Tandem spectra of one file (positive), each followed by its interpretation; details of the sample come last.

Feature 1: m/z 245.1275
MAIN PEAKS [above 20% of base peak]: 120.082 [C8H10N+ (loss of C6H7NO2)], 154.074 | OTHER PEAKS [below 20%]: 98.066, 98.101, 105.074, 112.029, 115.058, 119.076, 121.088, 125.065, 129.071 [C10H9+ (loss of C4H8N2O2)], 130.067 [C9H8N+ (loss of C5H9NO2)], 131.045, 138.097, 140.999, 144.108, 153.065, 154.028, 155.079, 166.980, 169.077 [C11H9N2+ (loss of C3H8O2)], 170.066, 172.106, 174.122, 180.074, 200.099, 217.134 [C13H17N2O+ (loss of CO)], 245.128 [C14H17N2O2+ precursor]
Likely formula C14H16N2O2 ([M+H]+, ion C14H17N2O2+). Likely class: Carboxylic acids and derivatives. RT 3.0 min.
Possible structures for C14H16N2O2 [M+H]+ (probability): cyclo(L-Phe-D-Pro), O=C1NC(Cc2ccccc2)C(=O)N2CCCC12: 26%; none of these: 74%

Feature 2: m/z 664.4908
MAIN PEAKS [above 20% of base peak]: 523.469, 524.472 | OTHER PEAKS [below 20%]: 95.091, 97.106, 109.102, 123.120, 137.133 [C10H17+], 151.151, 193.191, 211.209, 225.219, 237.115, 239.234, 254.245, 270.259, 285.241 [C17H33O3+], 299.253, 313.274, 314.269, 439.222, 523.535, 525.468, 539.995, 622.026
Fragments are those of a phosphatidylethanolamine. Mass fits PE 30:0, C35H70NO8P, as [M+H]+. RT 7.8 min.

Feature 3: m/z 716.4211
MAIN PEAKS [above 20% of base peak]: 115.090, 226.117 | OTHER PEAKS [below 20%]: 102.059, 127.113 [C8H15O+], 132.106, 169.138 [C11H18F+], 187.149, 198.121, 204.936, 231.094, 233.151, 299.168 [C17H20FN4+], 309.153 [C18H18FN4+], 325.186 [C19H22FN4+], 327.167 [C15H19N8O+], 330.164 [C23H21FN+], 343.208 [C25H27O+], 356.288 [C15H34N9O+], 363.907, 368.274 [C25H35FN+], 384.270, 394.164, 398.292 [C23H36N5O+], 441.240 [C26H29N6O+], 442.221 [C32H28NO+], 458.253 [C33H32NO+], 459.261 [C25H31N8O+], 461.133, 543.254 [C35H32FN4O+ (loss of C7H19N5)], 571.281, 575.315, 581.412, 607.307, 608.295, 697.370, 697.871
Ion C42H51FN9O+; neutral C42H50FN9O, RDBE 22; structure open. RT 5.6 min.

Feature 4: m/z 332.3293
MAIN PEAKS [above 20% of base peak]: 240.268 [C16H34N+ (loss of C7H8)], 332.329 [C23H42N+ precursor] | OTHER PEAKS [below 20%]: 241.272, 242.275, 330.340
Benzyl-dimethyl-tetradecylammonium, CCCCCCCCCCCCCC[N+](C)(C)Cc1ccccc1 or a close isomer (C23H42N, [M]+). Likely class: Benzene and substituted derivatives. RT 6.5 min.
Possible structures for C23H42N [M]+ (probability): Benzyl-dimethyl-tetradecylammonium, CCCCCCCCCCCCCC[N+](C)(C)Cc1ccccc1: 94%; none of these: 6%

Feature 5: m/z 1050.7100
MAIN PEAKS [above 20% of base peak]: 199.180 [C11H23N2O+], 227.174, 229.118, 245.186 [C12H25N2O3+], 328.183, 342.201, 366.262, 384.274, 441.269, 442.271, 479.347, 497.358, 554.354, 610.447, 685.453, 686.455, 1050.711 [C54H96N7O13+ precursor] | OTHER PEAKS [below 20%]: 201.122, 213.163 [C16H21+], 228.181 [C10H22N5O+], 254.247, 326.243, 360.210, 385.272, 395.266, 423.257, 455.282, 459.279, 480.350, 498.366, 526.359, 572.366, 592.427, 611.446, 667.446, 709.515
Surfactin D, CC(C)CCCCCCCCCCC1CC(=O)NC(CCC(=O)O)C(=O)NC(CC(C)C)C(=O)NC(CC(C)C)C(=O)NC(C(C)C)C(=O)NC(CC(=O)O)C(=O)NC(CC(C)C)C(=O)NC(CC(C)C)C(=O)O1 or a close isomer (C54H95N7O13, [M+H]+). Likely class: Peptidomimetics. RT 8.0 min.
Possible structures for C54H95N7O13 [M+H]+ (probability): Surfactin D, CC(C)CCCCCCCCCCC1CC(=O)NC(CCC(=O)O)C(=O)NC(CC(C)C)C(=O)NC(CC(C)C)C(=O)NC(C(C)C)C(=O)NC(CC(=O)O)C(=O)NC(CC(C)C)C(=O)NC(CC(C)C)C(=O)O1: 5%; CCCCCCCCCCCCCC1CC(=O)NC(CCC(=O)O)C(=O)NC(CC(C)C)C(=O)NC(CC(C)C)C(=O)NC(C(C)C)C(=O)NC(CC(=O)O)C(=O)NC(CC(C)C)C(=O)NC(CC(C)C)C(=O)O1 (in silico): 4%; CCCC1NC(=O)C(CCC(=O)O)NC(=O)CC(CCCCCCCCCCCC(C)C)OC(=O)C(C(C)C)NC(=O)C(CC(C)C)NC(=O)C(CC(=O)O)NC(=O)C(CC(C)C)NC(=O)C(CC(C)C)NC1=O: 4%; none of these: 87%

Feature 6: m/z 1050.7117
MAIN PEAKS [above 20% of base peak]: 199.181 [C11H23N2O+], 227.171, 229.118 [C10H17N2O4+], 245.185, 342.201, 343.203, 352.244, 360.208, 370.258, 409.273, 455.284, 456.281, 465.337, 483.345, 568.425, 586.369, 596.412, 699.465, 1050.718 [C54H96N7O13+ precursor] | OTHER PEAKS [below 20%]: 201.124 [C9H17N2O3+], 281.040, 353.252, 437.272, 466.329, 473.291, 484.342, 539.308, 540.364, 568.372, 579.413, 587.379, 597.429, 700.462, 824.538, 1045.682, 1046.690
Likely formula C54H95N7O13 ([M+H]+, ion C54H96N7O13+). RT 8.0 min.

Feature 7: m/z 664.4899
MAIN PEAKS [above 20% of base peak]: 523.471 [C33H63O4+ (loss of C2H8NO4P)], 524.476 | OTHER PEAKS [below 20%]: 95.093, 109.104, 111.118 [C8H15+], 123.119, 137.135, 138.131, 151.146, 207.214, 211.205 [C14H27O+], 221.203, 225.220 [C15H29O+], 239.235, 254.247 [C16H32NO+], 255.253, 255.275, 268.267, 269.261, 282.277, 285.244 [C17H33O3+], 299.252, 303.252, 313.266, 314.275, 495.448, 523.415, 525.487, 622.010
phosphatidylethanolamine; PE 30:0; C35H70NO8P; [M+H]+. Only the total of carbons and double bonds is known. RT 7.8 min.

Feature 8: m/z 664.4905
MAIN PEAKS [above 20% of base peak]: 523.474 [C33H63O4+ (loss of C2H8NO4P)], 524.475 | OTHER PEAKS [below 20%]: 95.090, 97.105, 109.104, 111.121, 113.078, 123.119, 137.135, 193.197, 207.211 [C15H27+], 211.203, 225.213, 226.220, 239.236 [C16H31O+], 254.252, 268.267 [C17H34NO+], 285.247, 299.256, 300.245, 313.269, 525.477, 622.032
phosphatidylethanolamine; PE 30:0; C35H70NO8P; [M+H]+. Sum composition; the individual chains are not resolved. RT 7.3 min.

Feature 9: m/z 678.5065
MAIN PEAKS [above 20% of base peak]: 523.470, 524.472, 537.485 [C34H65O4+ (loss of C2H8NO4P)] | OTHER PEAKS [below 20%]: 95.041, 95.089, 97.105, 109.105, 110.112, 111.121, 123.118 [C9H15+], 124.082, 124.123, 137.137, 156.043, 179.185, 197.081, 207.207, 225.222 [C15H29O+], 236.131, 239.243, 240.241, 268.261, 282.275, 294.172, 299.256 [C18H35O3+], 300.283, 313.126, 350.207, 523.353, 525.485, 526.481, 537.438, 538.490, 539.492
Lipid: PE 31:0 (C36H72NO8P, [M+H]+). RT 8.1 min.

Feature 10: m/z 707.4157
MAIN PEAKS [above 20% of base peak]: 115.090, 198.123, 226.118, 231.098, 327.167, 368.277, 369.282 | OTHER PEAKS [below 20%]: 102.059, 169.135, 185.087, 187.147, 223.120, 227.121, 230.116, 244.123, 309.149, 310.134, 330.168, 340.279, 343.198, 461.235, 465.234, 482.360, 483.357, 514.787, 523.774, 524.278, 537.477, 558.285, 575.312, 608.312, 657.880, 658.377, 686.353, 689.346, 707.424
Unassigned. RT 5.8 min.

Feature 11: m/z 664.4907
MAIN PEAKS [above 20% of base peak]: 523.472 [C33H63O4+ (loss of C2H8NO4P)], 524.471 [C32H62NO4+ (loss of C3H9O4P)] | OTHER PEAKS [below 20%]: 95.090, 96.083, 97.107, 101.075, 109.104, 123.118 [C9H15+], 137.127, 151.149 [C11H19+], 171.018, 172.118, 193.058, 207.200, 211.202, 221.231, 225.217, 254.246, 262.871, 268.263 [C17H34NO+], 277.253, 285.241 [C17H33O3+], 286.245, 299.259 [C18H35O3+], 313.260, 314.277, 394.339, 454.292, 509.257, 509.426, 523.414 [C28H60O6P+ (loss of C7H11NO2)], 525.502, 622.035
[M+H]+ of PE 30:0, C35H70NO8P (rule-based lipid annotation). RT 7.1 min.

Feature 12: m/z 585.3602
MAIN PEAKS [above 20% of base peak]: 215.140 [C10H19N2O3+], 254.148, 272.159 | OTHER PEAKS [below 20%]: 99.067, 126.094, 127.124 [C7H15N2+], 144.026, 159.074, 163.030, 171.112, 173.132 [C13H17+], 195.078 [C9H11N2O3+], 195.117 [C15H15+], 196.126, 200.143 [C14H18N+], 212.142, 213.155, 216.141, 226.152 [C6H20N5O4+], 228.139 [C15H18NO+], 229.159 [C16H21O+], 231.095 [C4H15N4O7+], 245.117, 255.167 [C8H23N4O5+], 258.068, 269.944, 297.202, 299.208 [C14H27N4O3+], 325.221, 327.204, 353.219, 356.141, 371.228, 432.221, 455.979, 558.023
Likely formula C27H48N6O8 ([M+H]+, ion C27H49N6O8+). Likely class: Polypeptides. RT 3.0 min.

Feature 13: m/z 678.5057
MAIN PEAKS [above 20% of base peak]: 523.470, 524.472 | OTHER PEAKS [below 20%]: 97.103 [C7H13+], 99.119, 111.100, 111.119, 123.120, 125.134, 137.132, 142.949, 151.155, 197.078, 219.126, 221.225, 225.217, 237.105, 239.238 [C16H31O+], 277.178 [C17H25O3+], 285.245, 299.252, 313.276, 523.354, 525.478, 535.468, 537.487 [C34H65O4+ (loss of C2H8NO4P)], 538.472
Likely formula C36H72NO8P ([M+H]+, ion C36H73NO8P+). Likely class: Glycerophospholipids. RT 8.0 min.
Possible structures for C36H72NO8P [M+H]+ (probability): CCCCCCCCCCCCCCC(=O)OCC(COP(=O)(O)OCCNC)OC(=O)CCCCCCCCCCCCCC: 9%; CCCCCCCCCCCCCCC(=O)OCC(COP(=O)(O)OCCCN)OC(=O)CCCCCCCCCCCCCC: 4%; none of these: 87%

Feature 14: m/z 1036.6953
MAIN PEAKS [above 20% of base peak]: 199.181 [C11H23N2O+], 227.175, 229.118, 338.230, 342.200, 451.318, 455.285, 469.326, 568.370, 582.410, 586.381, 699.466, 700.468, 923.609, 1036.697 [C53H94N7O13+ precursor] | OTHER PEAKS [below 20%]: 201.125 [C9H17N2O3+], 245.185, 340.255 [C13H34N5O5+], 343.198, 356.241, 360.212, 409.285, 437.274, 456.287, 470.326, 473.296, 564.403, 569.373, 583.410, 679.422, 681.459, 695.501, 697.435, 810.519, 924.610, 1032.650
Likely formula C53H93N7O13 ([M+H]+, ion C53H94N7O13+). Likely class: Peptidomimetics. RT 7.7 min.

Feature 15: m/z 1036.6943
MAIN PEAKS [above 20% of base peak]: 199.181 [C11H23N2O+], 201.123 [C9H17N2O3+], 227.174, 229.120, 245.188 [C12H25N2O3+], 338.229, 342.200, 356.243, 360.210, 409.280, 451.312, 455.284, 456.283, 469.323, 473.298, 564.392, 568.368, 582.410, 586.383, 685.449, 697.439, 699.464, 700.470, 1036.691 [C53H94N7O13+ precursor] | OTHER PEAKS [below 20%]: 296.197 [C15H26N3O3+], 311.198, 340.262, 343.199, 357.314, 441.268, 540.372, 554.416, 583.417, 681.448, 695.500, 923.600 [C48H83N4O13+ (loss of C5H11N3)]
Likely formula C53H93N7O13 ([M+H]+, ion C53H94N7O13+). Likely class: Peptidomimetics. RT 7.8 min.

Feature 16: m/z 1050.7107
MAIN PEAKS [above 20% of base peak]: 199.181 [C11H23N2O+], 201.124 [C9H17N2O3+], 227.175 [C12H23N2O2+], 229.118 [C10H17N2O4+], 245.186 [C12H25N2O3+], 340.259, 342.200, 352.246, 370.254, 409.279, 455.284, 456.286, 465.332, 483.342, 568.371, 578.414, 586.380, 596.424, 597.430, 699.466, 700.469, 709.513, 937.624, 1050.707 [C54H96N7O13+ precursor] | OTHER PEAKS [below 20%]: 343.199, 360.213, 371.324, 437.275, 466.332, 473.294, 484.344, 587.386, 681.455, 701.467, 711.452, 824.542
Likely formula C54H95N7O13 ([M+H]+, ion C54H96N7O13+). RT 7.9 min.

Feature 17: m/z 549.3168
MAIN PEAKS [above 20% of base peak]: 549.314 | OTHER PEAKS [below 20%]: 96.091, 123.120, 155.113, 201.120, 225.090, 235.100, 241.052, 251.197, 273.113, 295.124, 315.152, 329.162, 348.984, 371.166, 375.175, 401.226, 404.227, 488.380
Unknown. RT 8.1 min.

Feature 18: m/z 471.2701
MAIN PEAKS [above 20% of base peak]: 155.012, 299.257 [C18H35O3+ (loss of C3H9O6P)] | OTHER PEAKS [below 20%]: 95.088, 98.993, 109.100, 113.140, 117.097, 123.119, 135.117, 137.131, 142.123, 151.053, 164.071, 173.021 [C3H10O6P+], 211.036, 300.259, 301.262, 401.201, 407.053, 415.322, 435.210
[M+H]+ of LPG 15:0, C21H43O9P. RT 5.7 min.

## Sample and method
Source: Bacillus subtilis
MS platform: maXis
Genotype: morphotype S
Strain: EA-CB0015
Project: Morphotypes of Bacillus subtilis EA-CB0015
